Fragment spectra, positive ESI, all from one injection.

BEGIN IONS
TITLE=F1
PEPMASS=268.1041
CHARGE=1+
59.0493 5 C3H7O+
98.9921 5
136.0619 100 C5H6N5+
139.1141 5
END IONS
Composition C10H14N5O4+; not identified further. Confidence 1.00. Eluted at 2.8 min. CE 40.
Candidates for C10H13N5O4 [M+H]+, with the chance of each: Adenosine, Nc1ncnc2c1ncn2C1OC(CO)C(O)C1O, p=30%; 2-(hydroxymethyl)-5-(2-imino-1H-purin-9-yl)oxolane-3,4-diol, N=c1nc2c(c[nH]1)ncn2C1OC(CO)C(O)C1O, p=6%; something else, p=64%

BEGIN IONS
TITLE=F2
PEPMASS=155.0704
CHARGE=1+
55.0545 21 C4H7+
57.0338 17 C3H5O+
57.0701 26 C4H9+
67.0545 31 C5H7+
69.0700 34 C5H9+
81.0699 43 C6H9+
83.0857 18 C6H11+
95.0856 100
97.0650 46 C6H9O+
97.1012 18
109.1012 23
114.0663 51
127.0755 40 C7H11O2+
137.1324 29
END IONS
Composition C8H11O3+; not identified further. Confidence 1.00. Eluted at 3.2 min. CE 40.
Candidates for C8H10O3 [M+H]+, with the chance of each: hexahydrophthalic anhydride, O=C1OC(=O)C2CCCCC12, p=7%; Hydroxytyrosol, OCCc1ccc(O)c(O)c1, p=6%; something else, p=87%

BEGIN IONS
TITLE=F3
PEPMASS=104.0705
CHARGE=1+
56.0496 18 C3H6N+
57.0336 13 C3H5O+
58.0654 100 C3H8N+
60.0810 10 C3H10N+
65.0508 10
69.0335 13 C4H5O+
86.0600 27 C4H8NO+
87.0441 50 C4H7O2+
91.9763 10
104.0705 28 C4H10NO2+ (precursor)
END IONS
C4H10NO2+; most likely C4H9NO2 as [M+H]+. No structure assigned. Confidence 0.88. Eluted at 4.4 min. CE 40.

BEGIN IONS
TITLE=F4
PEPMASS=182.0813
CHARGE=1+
55.0545 33 C4H7+
69.0702 37 C5H9+
81.0700 83 C6H9+
88.0217 31
95.0856 48 C7H11+
98.9757 94
99.9795 33
111.0808 59 C7H11O+
117.9907 52
123.1182 37
136.0013 48
136.0758 49 C8H10NO+
154.0863 100 C8H12NO2+
164.1519 31
END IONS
Composition C9H12NO3+; not identified further. Confidence 0.96. Eluted at 3.0 min. CE 40.

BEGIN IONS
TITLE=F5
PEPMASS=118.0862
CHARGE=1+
55.0546 10 C4H7+
72.0809 100 C4H10N+
118.0861 3 C5H12NO2+ (precursor)
END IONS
Composition C5H12NO2+; not identified further. Confidence 1.00. Eluted at 2.5 min. CE 40.

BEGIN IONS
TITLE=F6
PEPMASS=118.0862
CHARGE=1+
55.0546 10 C4H7+
72.0809 100 C4H10N+
118.0863 6 C5H12NO2+ (precursor)
END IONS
Composition C5H12NO2+; not identified further. Confidence 1.00. Eluted at 4.3 min. CE 40.

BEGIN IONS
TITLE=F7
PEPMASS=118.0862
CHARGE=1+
55.0546 11 C4H7+
72.0808 100 C4H10N+
118.0864 5 C5H12NO2+ (precursor)
END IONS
Composition C5H12NO2+; not identified further. Likely class: Carboxylic acids and derivatives. Confidence 1.00. Eluted at 4.1 min. CE 40.

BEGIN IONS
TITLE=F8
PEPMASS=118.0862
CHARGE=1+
55.0546 10 C4H7+
59.0494 1
72.0809 100 C4H10N+
118.0863 2 C5H12NO2+ (precursor)
END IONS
Composition C5H12NO2+; not identified further. Confidence 1.00. Eluted at 3.5 min. CE 40.

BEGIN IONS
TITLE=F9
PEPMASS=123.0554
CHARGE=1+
61.0934 2
70.0127 2
79.0178 3 C5H3O+
80.0493 10 C5H6N+
81.0697 3
95.0857 2
96.0443 3 C5H6NO+
123.0553 100 C6H7N2O+ (precursor)
END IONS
Nicotinamide, NC(=O)c1cccnc1; C6H6N2O, [M+H]+. No standard was run. Confidence 0.92. Eluted at 3.8 min. CE 40.
Candidates for C6H6N2O [M+H]+, with the chance of each: Nicotinamide, NC(=O)c1cccnc1, p=92%; something else, p=8%

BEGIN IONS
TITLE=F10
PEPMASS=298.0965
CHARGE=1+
59.0606 2
61.0109 6 C2H5S+
75.0264 3 C3H7S+
87.0442 4
97.0285 2 C5H5O2+
136.0618 100 C5H6N5+ protonated adenine
145.0315 1 C6H9O2S+
END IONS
5'-methylthioadenosine, C11H15N5O3S, [M+H]+, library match (level 2). SMILES CSCC1OC(n2cnc3c(N)ncnc32)C(O)C1O. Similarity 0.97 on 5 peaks. Eluted at 4.1 min. CE 40.

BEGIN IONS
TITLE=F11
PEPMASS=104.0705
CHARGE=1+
56.0498 29 C3H6N+
57.0337 12 C3H5O+
58.0654 100 C3H8N+
60.0810 9 C3H10N+
69.0337 12 C4H5O+
86.0601 32 C4H8NO+
87.0442 32 C4H7O2+
104.0708 16 C4H10NO2+ (precursor)
END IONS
C4H10NO2+; most likely C4H9NO2 as [M+H]+. No structure assigned. Confidence 0.89. Eluted at 4.6 min. CE 40.

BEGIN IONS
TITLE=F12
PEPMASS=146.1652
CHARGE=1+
57.0337 4
58.0654 5 C3H8N+
62.9293 4
72.0809 100 C4H10N+ from *CCCCN
75.0918 7 C3H11N2+
84.0809 3
100.0759 4
104.9923 13
112.1121 31
121.9660 10
122.9702 5
123.9641 10
129.1384 7 C7H17N2+
146.1655 9 C7H20N3+ (precursor)
END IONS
[M+H]+, C7H19N3, NCCCCNCCCN, spermidine [level 2]. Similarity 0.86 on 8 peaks. Eluted at 2.6 min. CE 40.

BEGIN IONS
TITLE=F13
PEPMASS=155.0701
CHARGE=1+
55.0546 64 C4H7+
57.0337 6 C3H5O+
67.0544 22 C5H7+
81.0700 9 C6H9+
83.0855 26 C6H11+
95.0605 8
95.0849 8
97.0648 22 C6H9O+
98.9107 6
109.1013 33
114.0661 24
127.0755 100 C7H11O2+
131.1610 8
155.0706 13 C8H11O3+ (precursor)
END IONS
Composition C8H11O3+; not identified further. Confidence 0.95. Eluted at 4.6 min. CE 40.

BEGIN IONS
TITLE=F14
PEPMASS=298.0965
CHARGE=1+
59.0606 2
61.0110 5 C2H5S+
75.0263 2 C3H7S+
87.0441 14
97.0285 2 C5H5O2+
136.0618 100 C5H6N5+ protonated adenine
145.0321 2 C6H9O2S+
198.0007 1
199.9987 15
223.0147 1
END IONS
C11H15N5O3S, seen as [M+H]+. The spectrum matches 5'-methylthioadenosine, CSCC1OC(n2cnc3c(N)ncnc32)C(O)C1O (MSI level 2). A positional isomer or stereoisomer could give the same spectrum. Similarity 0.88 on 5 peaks. Eluted at 4.7 min. CE 40.

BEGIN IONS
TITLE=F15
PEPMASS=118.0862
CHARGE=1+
55.0546 10 C4H7+
72.0809 100 C4H10N+
118.0862 7 C5H12NO2+ (precursor)
END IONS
Composition C5H12NO2+; not identified further. Confidence 1.00. Eluted at 4.5 min. CE 40.

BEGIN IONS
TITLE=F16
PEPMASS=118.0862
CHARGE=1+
55.0546 10 C4H7+
72.0809 100 C4H10N+
118.0863 6 C5H12NO2+ (precursor)
END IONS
Composition C5H12NO2+; not identified further. Likely class: Carboxylic acids and derivatives. Confidence 1.00. Eluted at 4.7 min. CE 40.

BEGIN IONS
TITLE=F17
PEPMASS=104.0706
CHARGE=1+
56.0498 22 C3H6N+
58.0654 100 C3H8N+
60.0811 31 C3H10N+
74.8814 12
86.0600 46 C4H8NO+
87.0445 30 C4H7O2+
104.0709 12 C4H10NO2+ (precursor)
END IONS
C4H10NO2+; most likely C4H9NO2 as [M+H]+. No structure assigned. Confidence 0.88. Eluted at 2.8 min. CE 40.

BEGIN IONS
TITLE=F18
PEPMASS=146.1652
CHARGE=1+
58.0653 10 C3H8N+
59.0768 6
72.0808 100 C4H10N+
86.0603 8
90.1045 6
100.0215 9
104.9919 8
112.1120 28
122.9697 16
123.9643 28
END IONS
spermidine, NCCCCNCCCN or a close isomer (C7H19N3, [M+H]+). Likely class: Organonitrogen compounds. Confidence 0.90. Eluted at 4.0 min. CE 40.
Candidates for C7H19N3 [M+H]+, with the chance of each: spermidine, NCCCCNCCCN, p=49%; something else, p=51%

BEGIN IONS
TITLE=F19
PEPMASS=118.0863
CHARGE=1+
55.0546 11 C4H7+
72.0808 100 C4H10N+
118.0864 2 C5H12NO2+ (precursor)
END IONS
Composition C5H12NO2+; not identified further. Confidence 1.00. Eluted at 3.9 min. CE 40.

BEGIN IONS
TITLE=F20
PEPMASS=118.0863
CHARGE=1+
55.0546 10 C4H7+
72.0808 100 C4H10N+
118.0863 3 C5H12NO2+ (precursor)
END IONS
Composition C5H12NO2+; not identified further. Likely class: Carboxylic acids and derivatives. Confidence 1.00. Eluted at 3.1 min. CE 40.

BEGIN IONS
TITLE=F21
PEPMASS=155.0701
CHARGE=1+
53.0017 7 C3HO+
55.0546 44 C4H7+
67.0542 35 C5H7+
73.0760 11
83.0854 30 C6H11+
90.1020 8
93.0702 10 C7H9+
97.0646 13 C6H9O+
109.1012 37
113.1412 8
114.0659 23
114.0913 27
127.0755 100 C7H11O2+
155.0698 26 C8H11O3+ (precursor)
END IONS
Composition C8H11O3+; not identified further. Confidence 0.95. Eluted at 4.2 min. CE 40.

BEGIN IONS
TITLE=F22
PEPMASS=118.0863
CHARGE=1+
55.0546 10 C4H7+
72.0809 100 C4H10N+
95.0491 1
118.0861 2 C5H12NO2+ (precursor)
END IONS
Composition C5H12NO2+; not identified further. Confidence 1.00. Eluted at 3.3 min. CE 40.

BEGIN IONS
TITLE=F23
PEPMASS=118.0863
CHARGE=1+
55.0546 9 C4H7+
72.0808 100 C4H10N+
118.0864 3 C5H12NO2+ (precursor)
END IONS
Composition C5H12NO2+; not identified further. Likely class: Carboxylic acids and derivatives. Confidence 1.00. Eluted at 2.9 min. CE 40.

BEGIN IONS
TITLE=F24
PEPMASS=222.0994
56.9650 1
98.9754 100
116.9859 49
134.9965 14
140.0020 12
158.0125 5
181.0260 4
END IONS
Unassigned. Eluted at 3.1 min. CE 40.

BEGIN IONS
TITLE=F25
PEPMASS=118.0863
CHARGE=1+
55.0546 10 C4H7+
72.0809 100 C4H10N+
118.0864 3 C5H12NO2+ (precursor)
END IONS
Composition C5H12NO2+; not identified further. Confidence 1.00. Eluted at 2.3 min. CE 40.

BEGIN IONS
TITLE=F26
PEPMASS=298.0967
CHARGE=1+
61.0109 5 C2H5S+
77.9556 2
87.0440 4 C4H7O2+
95.0859 2
136.0618 100 C5H6N5+ protonated adenine
202.9142 2
253.1435 2
END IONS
5'-methylthioadenosine, CSCC1OC(n2cnc3c(N)ncnc32)C(O)C1O; C11H15N5O3S, [M+H]+. No standard was run. Confidence 0.94. Eluted at 3.9 min. CE 40.
Candidates for C11H15N5O3S [M+H]+, with the chance of each: 5'-methylthioadenosine, CSCC1OC(n2cnc3c(N)ncnc32)C(O)C1O, p=94%; something else, p=6%

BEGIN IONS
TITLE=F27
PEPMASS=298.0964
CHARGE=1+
61.0109 6 C2H5S+
75.0263 2 C3H7S+
87.0441 8
97.0284 2 C5H5O2+
136.0619 100 C5H6N5+ protonated adenine
145.0317 1 C6H9O2S+
199.9981 2
END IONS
[M+H]+, C11H15N5O3S, CSCC1OC(n2cnc3c(N)ncnc32)C(O)C1O, 5'-methylthioadenosine [level 2]. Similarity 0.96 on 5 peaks. Eluted at 4.5 min. CE 40.

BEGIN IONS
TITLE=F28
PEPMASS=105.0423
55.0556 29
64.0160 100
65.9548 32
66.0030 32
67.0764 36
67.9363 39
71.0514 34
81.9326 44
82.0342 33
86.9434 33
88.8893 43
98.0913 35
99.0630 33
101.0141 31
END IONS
No annotation. Eluted at 2.2 min. CE 40.

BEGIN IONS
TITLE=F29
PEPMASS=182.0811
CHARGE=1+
75.8847 16
81.0191 17
82.0020 17
93.0698 37 C7H9+
98.9752 33
117.9697 22
136.0758 33 C8H10NO+
150.0552 41 C8H8NO2+
154.0861 100 C8H12NO2+
164.0703 29 C9H10NO2+
182.0815 61 C9H12NO3+ (precursor)
END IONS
Composition C9H12NO3+; not identified further. Confidence 1.00. Eluted at 4.6 min. CE 40.

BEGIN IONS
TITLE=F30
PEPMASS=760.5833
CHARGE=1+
60.0811 5 C3H10N+
71.0730 2
86.0965 26 C5H12N+
87.0999 4
104.1069 1
124.9999 15 C2H6O4P+
184.0734 100 C5H15NO4P+
185.0770 13
END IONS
Level 3: PC 34:1 | C42H82NO8P | [M+H]+. Eluted at 3.7 min. CE 40.

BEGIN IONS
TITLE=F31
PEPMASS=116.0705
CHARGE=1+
58.0655 7 C3H8N+
70.0652 100 C4H8N+
72.0806 1
88.0216 2
116.0706 31 C5H10NO2+ (precursor)
END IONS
Composition C5H10NO2+; not identified further. Likely class: Carboxylic acids and derivatives. Confidence 1.00. Eluted at 4.6 min. CE 40.
Candidates for C5H9NO2 [M+H]+, with the chance of each: Proline, O=C(O)C1CCCN1, p=36%; 3-amino-4,4-dimethyloxetan-2-one, CC1(C)OC(=O)C1N, p=3%; Allylglycine, C=CCC(N)C(=O)O, p=3%; something else, p=58%

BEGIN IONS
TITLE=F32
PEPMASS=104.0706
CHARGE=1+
56.0497 21 C3H6N+
57.0337 15 C3H5O+
58.0655 100 C3H8N+
60.0811 11 C3H10N+
63.8949 8
68.9004 7
69.0337 13 C4H5O+
86.0603 50 C4H8NO+
86.0646 9
87.0440 37 C4H7O2+
104.0706 22 C4H10NO2+ (precursor)
END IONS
C4H10NO2+; most likely C4H9NO2 as [M+H]+. No structure assigned. Confidence 0.88. Eluted at 4.2 min. CE 40.

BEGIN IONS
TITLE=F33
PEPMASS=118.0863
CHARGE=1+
55.0546 9 C4H7+
72.0809 100 C4H10N+
118.0865 3 C5H12NO2+ (precursor)
END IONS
Composition C5H12NO2+; not identified further. Likely class: Carboxylic acids and derivatives. Confidence 1.00. Eluted at 2.7 min. CE 40.

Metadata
Species: Mus musculus
Mass spectrometer: Thermo Q Exactive Plus Orbitrap
Study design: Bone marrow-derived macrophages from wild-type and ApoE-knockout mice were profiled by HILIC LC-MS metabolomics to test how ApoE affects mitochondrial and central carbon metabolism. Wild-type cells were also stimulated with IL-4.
Material: bone marrow-derived macrophages
Genotype: ApoE knockout
Treatment: untreated
Sample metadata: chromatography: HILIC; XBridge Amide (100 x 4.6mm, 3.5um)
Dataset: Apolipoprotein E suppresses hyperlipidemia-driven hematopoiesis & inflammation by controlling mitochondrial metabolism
